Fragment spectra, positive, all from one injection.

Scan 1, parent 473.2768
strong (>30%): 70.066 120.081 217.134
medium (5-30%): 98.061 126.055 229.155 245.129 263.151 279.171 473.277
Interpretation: Main product ions: 245.129 C14H17N2O2+, 217.134 C13H17N2O+, 120.081 C8H10N+, 70.066 C4H8N+. Likely formula C25H36N4O5 ([M+H]+, ion C25H37N4O5+). Likely class: Polypeptides. Estimated probability 0.99. Elutes at 8.8 min.
Ranked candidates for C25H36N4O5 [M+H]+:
  CC(C)CC(NC(=O)C(Cc1ccccc1)NC(=O)C1CCCN1C(=O)C1CCCN1)C(=O)O (in silico) 0.16
  CCC(C)C(NC(=O)C(Cc1ccccc1)NC(=O)C1CCCN1C(=O)C1CCCN1)C(=O)O (in silico) 0.07
  not listed 0.77

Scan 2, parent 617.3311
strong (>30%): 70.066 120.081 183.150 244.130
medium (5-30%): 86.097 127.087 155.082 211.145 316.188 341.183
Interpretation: Fragments: 183.150 C10H19N2O+, 120.081 C8H10N+, 70.066 C4H8N+. Likely formula C30H44N6O8 ([M+H]+, ion C30H45N6O8+). Estimated probability 0.91. Elutes at 8.8 min.

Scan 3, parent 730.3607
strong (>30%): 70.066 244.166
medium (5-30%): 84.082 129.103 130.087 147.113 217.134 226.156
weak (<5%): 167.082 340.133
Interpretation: Peaks explained: 244.166 C11H22N3O3+, 217.134 C13H17N2O+, 70.066 C4H8N+. Ion formula C35H52N7O8S+; adduct and structure open. Estimated probability 0.99. Elutes at 8.7 min.

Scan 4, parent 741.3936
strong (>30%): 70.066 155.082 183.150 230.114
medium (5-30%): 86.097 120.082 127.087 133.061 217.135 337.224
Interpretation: Fragments: 230.114 C9H16N3O4+, 155.082 C7H11N2O2+, 70.066 C4H8N+. Likely formula C36H52N8O9 ([M+H]+, ion C36H53N8O9+). Estimated probability 0.95. Elutes at 8.8 min.
Ranked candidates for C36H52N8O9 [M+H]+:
  CCC(C)C(NC(=O)C1CCCN1C(=O)CNC(=O)C1CCCN1C(=O)C(N)Cc1ccccc1)C(=O)N1CCCC1C(=O)NC(CC(N)=O)C(=O)O 0.39
  not listed 0.61

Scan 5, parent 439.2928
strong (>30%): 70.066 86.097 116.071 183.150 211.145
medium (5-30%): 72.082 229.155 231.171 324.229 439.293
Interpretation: Main product ions: 211.145 C11H19N2O2+, 70.066 C4H8N+. Likely formula C22H38N4O5 ([M+H]+, ion C22H39N4O5+). Likely class: Polypeptides. Estimated probability 0.96. Elutes at 8.7 min.
Ranked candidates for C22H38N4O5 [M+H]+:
  CC(C)CC(N)C(=O)N1CCCC1C(=O)N1CCCC1C(=O)NC(CC(C)C)C(=O)O 0.04
  CCC(C)C(NC(=O)C1CCCN1C(=O)C1CCCN1C(=O)C(N)CC(C)C)C(=O)O (in silico) 0.04
  CCC(C)C(N)C(=O)N1CCCC1C(=O)N1CCCC1C(=O)NC(C(=O)O)C(C)CC (in silico) 0.03
  CCC(C)C(N)C(=O)N1CCCC1C(=O)N1CCCC1C(=O)NC(CC(C)C)C(=O)O (in silico) 0.03
  not listed 0.86

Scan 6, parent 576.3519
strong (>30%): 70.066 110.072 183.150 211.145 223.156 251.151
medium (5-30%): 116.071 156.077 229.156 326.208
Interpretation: Main product ions: 183.150 C10H19N2O+, 110.072 C5H8N3+, 70.066 C4H8N+. Likely formula C28H45N7O6 ([M+H]+, ion C28H46N7O6+). Estimated probability 0.97. Elutes at 8.7 min.
Ranked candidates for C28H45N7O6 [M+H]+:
  CC(C)CC(NC(=O)C1CCCN1C(=O)C(CC(C)C)NC(=O)C(N)Cc1cnc[nH]1)C(=O)N1CCCC1C(=O)O 0.30
  CC(C)CC(N)C(=O)NC(Cc1cnc[nH]1)C(=O)N1CCCC1C(=O)NC(CC(C)C)C(=O)N1CCCC1C(=O)O (in silico) 0.04
  not listed 0.66

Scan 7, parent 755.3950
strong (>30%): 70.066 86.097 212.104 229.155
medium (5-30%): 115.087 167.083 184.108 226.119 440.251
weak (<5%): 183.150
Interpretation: Assigned ions: 229.155 C11H21N2O3+, 212.104 C9H14N3O3+, 86.097 C5H12N+, 70.066 C4H8N+. Likely formula C33H54N8O12 ([M+H]+, ion C33H55N8O12+). Estimated probability 0.96. Elutes at 8.7 min.
Ranked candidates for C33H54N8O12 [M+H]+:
  CCC(C)C(NC(=O)C1CCCN1C(=O)C(CC(N)=O)NC(=O)C1CCCN1C(=O)C(NC(=O)C(CC(=O)O)NC(=O)C(N)CO)C(C)CC)C(=O)O (in silico) 0.10
  not listed 0.90

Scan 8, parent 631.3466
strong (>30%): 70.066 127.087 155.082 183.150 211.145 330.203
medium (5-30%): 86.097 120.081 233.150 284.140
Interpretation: Main product ions: 330.203 C15H28N3O5+, 211.145 C11H19N2O2+, 183.150 C10H19N2O+, 155.082 C7H11N2O2+, 127.087 C6H11N2O+, 70.066 C4H8N+. Ion formula C31H47N6O8+; adduct and structure open. Likely class: Polypeptides. Estimated probability 0.99. Elutes at 8.9 min.

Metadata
Sample origin: Pseudomonas fluorescens
Acquired on: Q Exactive
Preparation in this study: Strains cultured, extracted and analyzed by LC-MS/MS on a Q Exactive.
Sample metadata: strain: FW300-N2E3
Project: Tiny Earth JGI strains Batch 1
Tags: Tiny Earth, JGI, Antibiotic Discovery
